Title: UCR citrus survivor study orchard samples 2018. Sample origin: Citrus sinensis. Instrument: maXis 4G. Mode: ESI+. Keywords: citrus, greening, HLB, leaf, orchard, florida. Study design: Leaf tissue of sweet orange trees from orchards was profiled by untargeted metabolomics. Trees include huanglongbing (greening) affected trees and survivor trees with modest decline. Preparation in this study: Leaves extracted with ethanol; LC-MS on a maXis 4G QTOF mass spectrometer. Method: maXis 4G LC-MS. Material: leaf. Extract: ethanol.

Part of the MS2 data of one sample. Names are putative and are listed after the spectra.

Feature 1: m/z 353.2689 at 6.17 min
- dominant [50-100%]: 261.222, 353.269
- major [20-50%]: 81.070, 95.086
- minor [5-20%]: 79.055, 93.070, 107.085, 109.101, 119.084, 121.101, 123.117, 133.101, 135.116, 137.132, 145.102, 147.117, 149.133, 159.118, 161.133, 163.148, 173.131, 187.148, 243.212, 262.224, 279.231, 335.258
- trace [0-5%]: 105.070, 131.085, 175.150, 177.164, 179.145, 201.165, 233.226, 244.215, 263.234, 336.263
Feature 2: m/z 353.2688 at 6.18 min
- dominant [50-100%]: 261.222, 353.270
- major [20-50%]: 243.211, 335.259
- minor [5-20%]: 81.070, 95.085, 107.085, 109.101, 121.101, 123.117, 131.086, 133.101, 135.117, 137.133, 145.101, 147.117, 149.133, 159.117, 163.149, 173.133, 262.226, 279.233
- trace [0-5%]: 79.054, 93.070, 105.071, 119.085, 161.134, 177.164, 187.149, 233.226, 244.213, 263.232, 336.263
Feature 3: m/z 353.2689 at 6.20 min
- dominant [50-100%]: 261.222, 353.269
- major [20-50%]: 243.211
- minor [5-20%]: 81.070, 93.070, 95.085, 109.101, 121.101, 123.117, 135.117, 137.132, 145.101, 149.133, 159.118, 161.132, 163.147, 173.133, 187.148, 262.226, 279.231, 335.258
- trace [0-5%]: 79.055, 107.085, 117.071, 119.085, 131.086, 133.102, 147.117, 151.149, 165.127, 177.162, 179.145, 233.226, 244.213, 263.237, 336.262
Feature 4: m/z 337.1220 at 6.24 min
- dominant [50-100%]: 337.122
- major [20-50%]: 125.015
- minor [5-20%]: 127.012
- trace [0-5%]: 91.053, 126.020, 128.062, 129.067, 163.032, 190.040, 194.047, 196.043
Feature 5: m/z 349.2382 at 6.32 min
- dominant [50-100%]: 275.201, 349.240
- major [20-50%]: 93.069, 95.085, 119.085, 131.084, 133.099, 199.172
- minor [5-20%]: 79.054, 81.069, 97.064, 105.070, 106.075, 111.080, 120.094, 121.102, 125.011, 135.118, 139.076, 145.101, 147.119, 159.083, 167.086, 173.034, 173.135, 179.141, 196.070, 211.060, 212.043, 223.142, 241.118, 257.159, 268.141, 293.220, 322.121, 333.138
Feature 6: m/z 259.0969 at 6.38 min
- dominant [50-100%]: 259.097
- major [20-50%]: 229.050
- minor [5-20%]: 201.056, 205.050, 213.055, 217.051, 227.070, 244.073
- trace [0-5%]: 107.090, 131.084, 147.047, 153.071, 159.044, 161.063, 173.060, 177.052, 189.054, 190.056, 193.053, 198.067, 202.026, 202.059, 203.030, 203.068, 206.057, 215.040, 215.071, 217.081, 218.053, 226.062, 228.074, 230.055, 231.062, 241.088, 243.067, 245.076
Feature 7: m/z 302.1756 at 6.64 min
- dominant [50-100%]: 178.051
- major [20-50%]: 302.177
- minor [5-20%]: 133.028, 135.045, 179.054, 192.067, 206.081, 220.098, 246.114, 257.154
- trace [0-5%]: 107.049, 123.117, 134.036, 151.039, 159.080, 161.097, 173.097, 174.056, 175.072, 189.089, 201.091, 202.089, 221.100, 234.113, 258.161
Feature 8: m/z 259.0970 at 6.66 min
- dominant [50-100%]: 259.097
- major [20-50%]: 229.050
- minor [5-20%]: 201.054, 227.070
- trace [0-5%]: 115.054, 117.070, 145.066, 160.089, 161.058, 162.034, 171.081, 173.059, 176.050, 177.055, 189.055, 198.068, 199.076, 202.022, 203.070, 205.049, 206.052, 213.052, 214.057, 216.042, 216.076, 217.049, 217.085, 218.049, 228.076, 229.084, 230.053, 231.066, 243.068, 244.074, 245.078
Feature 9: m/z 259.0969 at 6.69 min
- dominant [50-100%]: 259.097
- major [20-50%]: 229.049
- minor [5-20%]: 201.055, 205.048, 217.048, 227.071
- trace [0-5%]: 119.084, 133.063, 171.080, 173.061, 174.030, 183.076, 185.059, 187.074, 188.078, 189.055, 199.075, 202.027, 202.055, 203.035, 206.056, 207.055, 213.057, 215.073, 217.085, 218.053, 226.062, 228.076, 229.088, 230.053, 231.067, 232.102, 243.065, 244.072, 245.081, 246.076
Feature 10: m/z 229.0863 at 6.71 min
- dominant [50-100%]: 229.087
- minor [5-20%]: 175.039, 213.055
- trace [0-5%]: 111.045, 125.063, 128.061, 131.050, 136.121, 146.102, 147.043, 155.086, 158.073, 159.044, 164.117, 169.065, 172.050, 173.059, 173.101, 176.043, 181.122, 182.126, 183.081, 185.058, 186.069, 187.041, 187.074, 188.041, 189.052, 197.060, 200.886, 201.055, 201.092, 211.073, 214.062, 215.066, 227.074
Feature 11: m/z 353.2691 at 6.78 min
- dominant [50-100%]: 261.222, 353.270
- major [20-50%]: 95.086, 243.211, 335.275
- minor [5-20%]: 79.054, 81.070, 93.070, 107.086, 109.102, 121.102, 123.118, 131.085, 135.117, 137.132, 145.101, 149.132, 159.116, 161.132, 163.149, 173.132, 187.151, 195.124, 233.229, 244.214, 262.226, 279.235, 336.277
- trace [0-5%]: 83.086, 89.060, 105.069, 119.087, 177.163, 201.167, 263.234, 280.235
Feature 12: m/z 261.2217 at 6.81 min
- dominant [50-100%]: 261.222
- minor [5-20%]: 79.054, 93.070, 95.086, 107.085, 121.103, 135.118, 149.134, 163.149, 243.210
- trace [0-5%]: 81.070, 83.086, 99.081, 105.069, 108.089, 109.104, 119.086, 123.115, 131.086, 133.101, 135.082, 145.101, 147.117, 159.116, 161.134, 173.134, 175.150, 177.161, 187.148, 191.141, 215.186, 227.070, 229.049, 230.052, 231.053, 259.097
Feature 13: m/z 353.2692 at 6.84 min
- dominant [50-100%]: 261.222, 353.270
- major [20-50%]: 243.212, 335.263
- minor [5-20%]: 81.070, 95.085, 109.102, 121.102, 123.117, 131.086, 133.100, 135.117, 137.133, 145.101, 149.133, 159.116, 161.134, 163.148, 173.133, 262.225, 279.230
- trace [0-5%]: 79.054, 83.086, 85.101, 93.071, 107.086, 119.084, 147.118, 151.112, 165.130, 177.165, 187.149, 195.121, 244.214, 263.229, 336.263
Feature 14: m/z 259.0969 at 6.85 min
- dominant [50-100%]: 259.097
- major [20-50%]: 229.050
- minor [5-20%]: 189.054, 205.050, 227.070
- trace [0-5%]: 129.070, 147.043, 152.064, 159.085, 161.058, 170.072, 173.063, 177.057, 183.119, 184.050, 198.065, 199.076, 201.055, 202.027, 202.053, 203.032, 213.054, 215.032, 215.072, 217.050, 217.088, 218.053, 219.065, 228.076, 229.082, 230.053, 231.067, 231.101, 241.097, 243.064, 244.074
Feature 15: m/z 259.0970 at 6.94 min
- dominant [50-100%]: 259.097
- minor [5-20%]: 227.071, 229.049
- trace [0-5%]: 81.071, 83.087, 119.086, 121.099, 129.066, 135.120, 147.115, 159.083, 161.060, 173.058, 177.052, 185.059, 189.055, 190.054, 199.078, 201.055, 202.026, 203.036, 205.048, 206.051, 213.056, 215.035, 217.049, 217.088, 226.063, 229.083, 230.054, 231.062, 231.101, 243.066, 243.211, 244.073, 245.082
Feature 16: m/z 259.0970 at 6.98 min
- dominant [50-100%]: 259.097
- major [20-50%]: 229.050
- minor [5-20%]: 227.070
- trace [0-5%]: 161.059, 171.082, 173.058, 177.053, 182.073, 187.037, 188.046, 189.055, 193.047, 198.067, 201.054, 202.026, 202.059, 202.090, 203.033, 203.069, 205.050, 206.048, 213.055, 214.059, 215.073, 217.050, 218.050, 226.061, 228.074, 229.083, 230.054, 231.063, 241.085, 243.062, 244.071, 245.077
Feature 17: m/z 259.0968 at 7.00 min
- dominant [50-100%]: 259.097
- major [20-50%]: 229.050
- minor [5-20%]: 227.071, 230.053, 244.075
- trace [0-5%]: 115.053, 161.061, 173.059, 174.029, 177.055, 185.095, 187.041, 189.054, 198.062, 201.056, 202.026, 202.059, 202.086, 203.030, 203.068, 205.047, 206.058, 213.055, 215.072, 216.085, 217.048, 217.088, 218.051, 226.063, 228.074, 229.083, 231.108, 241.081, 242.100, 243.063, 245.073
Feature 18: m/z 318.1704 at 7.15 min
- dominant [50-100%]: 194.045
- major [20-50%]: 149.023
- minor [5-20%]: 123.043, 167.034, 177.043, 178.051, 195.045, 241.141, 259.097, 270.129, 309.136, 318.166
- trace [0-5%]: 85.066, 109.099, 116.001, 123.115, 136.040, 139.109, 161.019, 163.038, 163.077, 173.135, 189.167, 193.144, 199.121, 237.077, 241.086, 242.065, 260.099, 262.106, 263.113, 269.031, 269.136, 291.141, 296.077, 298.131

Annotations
1 (353.2689): Ion formula C21H37O4+; adduct and structure open. Likely class: Fatty Acyls.
Annotated peaks: m/z 79.055 C6H7+; m/z 81.070 C6H9+; m/z 93.070 C7H9+; m/z 95.086 C7H11+; m/z 107.085 C8H11+; m/z 109.101 C8H13+; m/z 121.101 C9H13+; m/z 123.117 C9H15+; m/z 133.101 C10H13+; m/z 135.116 C10H15+; m/z 137.132 C10H17+; m/z 145.102 C11H13+; m/z 147.117 C11H15+; m/z 149.133 C11H17+; m/z 159.118 C12H15+; m/z 161.133 C12H17+; m/z 163.148 C12H19+; m/z 177.164 C13H21+; m/z 187.148 C14H19+; m/z 243.212 C18H27+; m/z 261.222 C18H29O+ (loss of C3H8O3); m/z 335.258 C21H35O3+ (loss of H2O); m/z 353.269 C21H37O4+ precursor
2 (353.2688): Ion formula C21H37O4+; adduct and structure open. Likely class: Fatty Acyls.
Annotated peaks: m/z 79.054 C6H7+; m/z 81.070 C6H9+; m/z 93.070 C7H9+; m/z 95.085 C7H11+; m/z 107.085 C8H11+; m/z 109.101 C8H13+; m/z 119.085 C9H11+; m/z 121.101 C9H13+; m/z 123.117 C9H15+; m/z 131.086 C10H11+; m/z 133.101 C10H13+; m/z 135.117 C10H15+; m/z 137.133 C10H17+; m/z 145.101 C11H13+; m/z 147.117 C11H15+; m/z 149.133 C11H17+; m/z 159.117 C12H15+; m/z 173.133 C13H17+; m/z 187.149 C14H19+; m/z 233.226 C17H29+; m/z 243.211 C18H27+; m/z 261.222 C18H29O+ (loss of C3H8O3); m/z 279.233 C18H31O2+ (loss of C3H6O2); m/z 335.259 C21H35O3+ (loss of H2O); m/z 353.270 C21H37O4+ precursor
3 (353.2689): Ion formula C21H37O4+; adduct and structure open. Likely class: Fatty Acyls. Confidence 1.00.
Annotated peaks: m/z 81.070 C6H9+; m/z 93.070 C7H9+; m/z 95.085 C7H11+; m/z 107.085 C8H11+; m/z 109.101 C8H13+; m/z 121.101 C9H13+; m/z 123.117 C9H15+; m/z 131.086 C10H11+; m/z 133.102 C10H13+; m/z 135.117 C10H15+; m/z 137.132 C10H17+; m/z 145.101 C11H13+; m/z 147.117 C11H15+; m/z 149.133 C11H17+; m/z 159.118 C12H15+; m/z 161.132 C12H17+; m/z 163.147 C12H19+; m/z 173.133 C13H17+; m/z 187.148 C14H19+; m/z 243.211 C18H27+; m/z 261.222 C18H29O+ (loss of C3H8O3); m/z 335.258 C21H35O3+ (loss of H2O); m/z 353.269 C21H37O4+ precursor
4 (337.1220): Fenbuconazole, C19H17ClN4, [M+H]+, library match (level 2). SMILES Clc1ccc(CCC(C#N)(Cn2cncn2)c2ccccc2)cc1.
Annotated peaks: m/z 91.053 C7H7+ benzyl/tropylium; m/z 125.015 C7H6Cl+ chlorobenzyl; m/z 163.032 C10H8Cl+; m/z 194.047 C9H9ClN3+; m/z 337.122 C19H18ClN4+ precursor
5 (349.2382): Ion formula C21H33O4+; adduct and structure open.
Annotated peaks: m/z 79.054 C6H7+; m/z 95.085 C7H11+; m/z 97.064 C6H9O+; m/z 105.070 C8H9+; m/z 111.080 C7H11O+; m/z 119.085 C9H11+; m/z 121.102 C9H13+; m/z 139.076 C8H11O2+; m/z 145.101 C11H13+; m/z 167.086 C13H11+; m/z 275.201 C18H27O2+ (loss of C3H6O2); m/z 349.240 C21H33O4+ precursor
Possible structures for C21H32O4 [M+H]+ (probability): 0.26 Alfadolone, CC12CC(=O)C3C(CCC4CC(O)CCC43C)C1CCC2C(=O)CO; 0.04 5beta-dihydrocorticosterone, CC12CC(O)C3C(CCC4CC(=O)CCC43C)C1CCC2C(=O)CO; 0.70 something else
6 (259.0969): Ion formula C15H15O4+; adduct and structure open. Confidence 1.00.
Annotated peaks: m/z 173.060 C11H9O2+ (loss of C4H6O2); m/z 189.054 C11H9O3+ (loss of C4H6O); m/z 201.056 C12H9O3+ (loss of C3H6O); m/z 205.050 C11H9O4+ (loss of C4H6); m/z 213.055 C13H9O3+ (loss of C2H6O); m/z 215.071 C13H11O3+ (loss of C2H4O); m/z 227.070 C14H11O3+ (loss of CH4O); m/z 229.050 C13H9O4+ (loss of C2H6); m/z 244.073 C14H12O4+•; m/z 259.097 C15H15O4+ precursor
7 (302.1756): Ion C18H24NO3+, likely [M+H]+ of C18H23NO3; structure open. Likely class: Prenol lipids.
Annotated peaks: m/z 133.028 C8H5O2+; m/z 135.045 C8H7O2+; m/z 178.051 C9H8NO3+; m/z 201.091 C13H13O2+; m/z 206.081 C11H12NO3+ (loss of C7H12); m/z 220.098 C12H14NO3+ (loss of C6H10); m/z 234.113 C13H16NO3+ (loss of C5H8); m/z 257.154 C17H21O2+ (loss of CH3NO); m/z 302.177 C18H24NO3+ precursor
8 (259.0970): Ion C15H15O4+, likely [M+H]+ of C15H14O4; structure open. Likely class: Coumarins and derivatives. Confidence 0.90.
Annotated peaks: m/z 171.081 C12H11O+ (loss of C3H4O3); m/z 173.059 C11H9O2+ (loss of C4H6O2); m/z 177.055 C10H9O3+ (loss of C5H6O); m/z 189.055 C11H9O3+ (loss of C4H6O); m/z 199.076 C13H11O2+ (loss of C2H4O2); m/z 201.054 C12H9O3+ (loss of C3H6O); m/z 205.049 C11H9O4+ (loss of C4H6); m/z 217.049 C12H9O4+ (loss of C3H6); m/z 227.070 C14H11O3+ (loss of CH4O); m/z 229.050 C13H9O4+ (loss of C2H6); m/z 259.097 C15H15O4+ precursor
Possible structures for C15H14O4 [M+H]+ (probability): 0.24 Xanthoxyletin, COc1c2c(cc3oc(=O)ccc13)OC(C)(C)C=C2; 0.07 5-Methoxyseselin, COc1cc2c(c3oc(=O)ccc13)C=CC(C)(C)O2; 0.69 something else
9 (259.0969): Ion C15H15O4+, likely [M+H]+ of C15H14O4; structure open. Likely class: Coumarins and derivatives.
Annotated peaks: m/z 173.061 C11H9O2+ (loss of C4H6O2); m/z 185.059 C12H9O2+ (loss of C3H6O2); m/z 189.055 C11H9O3+ (loss of C4H6O); m/z 199.075 C13H11O2+ (loss of C2H4O2); m/z 201.055 C12H9O3+ (loss of C3H6O); m/z 203.035 C11H7O4+ (loss of C4H8); m/z 217.085 C13H13O3+ (loss of C2H2O); m/z 227.071 C14H11O3+ (loss of CH4O); m/z 229.049 C13H9O4+ (loss of C2H6); m/z 243.065 C14H11O4+ (loss of CH4); m/z 259.097 C15H15O4+ precursor
Possible structures for C15H14O4 [M+H]+ (probability): 0.24 Xanthoxyletin, COc1c2c(cc3oc(=O)ccc13)OC(C)(C)C=C2; 0.07 5-Methoxyseselin, COc1cc2c(c3oc(=O)ccc13)C=CC(C)(C)O2; 0.69 something else
10 (229.0863): Ion C14H13O3+, likely [M+H]+ of C14H12O3; structure open. Confidence 0.96.
Annotated peaks: m/z 147.043 C9H7O2+ (loss of C5H6O); m/z 155.086 C12H11+ (loss of C2H2O3); m/z 159.044 C10H7O2+ (loss of C4H6O); m/z 169.065 C12H9O+ (loss of C2H4O2); m/z 175.039 C10H7O3+ (loss of C4H6); m/z 183.081 C13H11O+ (loss of CH2O2); m/z 197.060 C13H9O2+ (loss of CH4O); m/z 201.055 C12H9O3+ (loss of C2H4); m/z 201.092 C13H13O2+ (loss of CO); m/z 213.055 C13H9O3+ (loss of CH4); m/z 214.062 C13H10O3+•; m/z 229.087 C14H13O3+ precursor
Possible structures for C14H12O3 [M+H]+ (probability): 0.19 Seselin, CC1(C)C=Cc2c(ccc3ccc(=O)oc23)O1; 0.11 Xanthyletin, CC1(C)C=Cc2cc3ccc(=O)oc3cc2O1; 0.70 something else
11 (353.2691): Ion formula C21H37O4+; adduct and structure open. Likely class: Fatty Acyls.
Annotated peaks: m/z 79.054 C6H7+; m/z 81.070 C6H9+; m/z 93.070 C7H9+; m/z 95.086 C7H11+; m/z 107.086 C8H11+; m/z 109.102 C8H13+; m/z 119.087 C9H11+; m/z 121.102 C9H13+; m/z 123.118 C9H15+; m/z 131.085 C10H11+; m/z 135.117 C10H15+; m/z 137.132 C10H17+; m/z 145.101 C11H13+; m/z 149.132 C11H17+; m/z 159.116 C12H15+; m/z 161.132 C12H17+; m/z 163.149 C12H19+; m/z 173.132 C13H17+; m/z 243.211 C18H27+; m/z 261.222 C18H29O+ (loss of C3H8O3); m/z 353.270 C21H37O4+ precursor
12 (261.2217): Ion formula C18H29O+; adduct and structure open. Likely class: Fatty Acyls. Possibly formed in the source.
Annotated peaks: m/z 79.054 C6H7+; m/z 81.070 C6H9+; m/z 83.086 C6H11+; m/z 93.070 C7H9+; m/z 95.086 C7H11+; m/z 99.081 C6H11O+; m/z 107.085 C8H11+; m/z 119.086 C9H11+; m/z 131.086 C10H11+; m/z 133.101 C10H13+; m/z 135.118 C10H15+; m/z 145.101 C11H13+; m/z 147.117 C11H15+; m/z 159.116 C12H15+; m/z 163.149 C12H19+ (loss of C6H10O); m/z 187.148 C14H19+ (loss of C4H10O); m/z 243.210 C18H27+ (loss of H2O); m/z 261.222 C18H29O+ precursor
13 (353.2692): Ion formula C21H37O4+; adduct and structure open. Likely class: Fatty Acyls.
Annotated peaks: m/z 81.070 C6H9+; m/z 95.085 C7H11+; m/z 109.102 C8H13+; m/z 121.102 C9H13+; m/z 123.117 C9H15+; m/z 131.086 C10H11+; m/z 135.117 C10H15+; m/z 137.133 C10H17+; m/z 145.101 C11H13+; m/z 149.133 C11H17+; m/z 161.134 C12H17+; m/z 163.148 C12H19+; m/z 173.133 C13H17+; m/z 187.149 C14H19+; m/z 243.212 C18H27+; m/z 261.222 C18H29O+ (loss of C3H8O3); m/z 353.270 C21H37O4+ precursor
14 (259.0969): Ion formula C15H15O4+; adduct and structure open. Likely class: Coumarins and derivatives. Confidence 1.00.
Annotated peaks: m/z 129.070 C10H9+; m/z 189.054 C11H9O3+ (loss of C4H6O); m/z 199.076 C13H11O2+ (loss of C2H4O2); m/z 201.055 C12H9O3+ (loss of C3H6O); m/z 205.050 C11H9O4+ (loss of C4H6); m/z 213.054 C13H9O3+ (loss of C2H6O); m/z 217.050 C12H9O4+ (loss of C3H6); m/z 227.070 C14H11O3+ (loss of CH4O); m/z 229.050 C13H9O4+ (loss of C2H6); m/z 244.074 C14H12O4+•; m/z 259.097 C15H15O4+ precursor
15 (259.0970): Ion formula C15H15O4+; adduct and structure open. Likely class: Coumarins and derivatives. Confidence 1.00.
Annotated peaks: m/z 81.071 C6H9+; m/z 161.060 C10H9O2+ (loss of C5H6O2); m/z 189.055 C11H9O3+ (loss of C4H6O); m/z 201.055 C12H9O3+ (loss of C3H6O); m/z 215.035 C12H7O4+ (loss of C3H8); m/z 217.049 C12H9O4+ (loss of C3H6); m/z 227.071 C14H11O3+ (loss of CH4O); m/z 229.049 C13H9O4+ (loss of C2H6); m/z 243.066 C14H11O4+ (loss of CH4); m/z 259.097 C15H15O4+ precursor
16 (259.0970): Ion C15H15O4+, likely [M+H]+ of C15H14O4; structure open.
Annotated peaks: m/z 189.055 C11H9O3+ (loss of C4H6O); m/z 201.054 C12H9O3+ (loss of C3H6O); m/z 205.050 C11H9O4+ (loss of C4H6); m/z 213.055 C13H9O3+ (loss of C2H6O); m/z 217.050 C12H9O4+ (loss of C3H6); m/z 227.070 C14H11O3+ (loss of CH4O); m/z 229.050 C13H9O4+ (loss of C2H6); m/z 259.097 C15H15O4+ precursor
Possible structures for C15H14O4 [M+H]+ (probability): 0.24 Xanthoxyletin, COc1c2c(cc3oc(=O)ccc13)OC(C)(C)C=C2; 0.07 5-Methoxyseselin, COc1cc2c(c3oc(=O)ccc13)C=CC(C)(C)O2; 0.69 something else
17 (259.0968): Ion C15H15O4+, likely [M+H]+ of C15H14O4; structure open. Confidence 0.90.
Annotated peaks: m/z 161.061 C10H9O2+ (loss of C5H6O2); m/z 177.055 C10H9O3+ (loss of C5H6O); m/z 189.054 C11H9O3+ (loss of C4H6O); m/z 201.056 C12H9O3+ (loss of C3H6O); m/z 213.055 C13H9O3+ (loss of C2H6O); m/z 227.071 C14H11O3+ (loss of CH4O); m/z 229.050 C13H9O4+ (loss of C2H6); m/z 259.097 C15H15O4+ precursor
Possible structures for C15H14O4 [M+H]+ (probability): 0.24 Xanthoxyletin, COc1c2c(cc3oc(=O)ccc13)OC(C)(C)C=C2; 0.07 5-Methoxyseselin, COc1cc2c(c3oc(=O)ccc13)C=CC(C)(C)O2; 0.69 something else
18 (318.1704): Ion formula C18H24NO4+; adduct and structure open. Confidence 1.00.
Annotated peaks: m/z 136.040 C7H6NO2+; m/z 149.023 C8H5O3+; m/z 167.034 C8H7O4+; m/z 177.043 C9H7NO3+•; m/z 178.051 C9H8NO3+; m/z 194.045 C9H8NO4+; m/z 259.097 C15H15O4+ (loss of C3H9N)
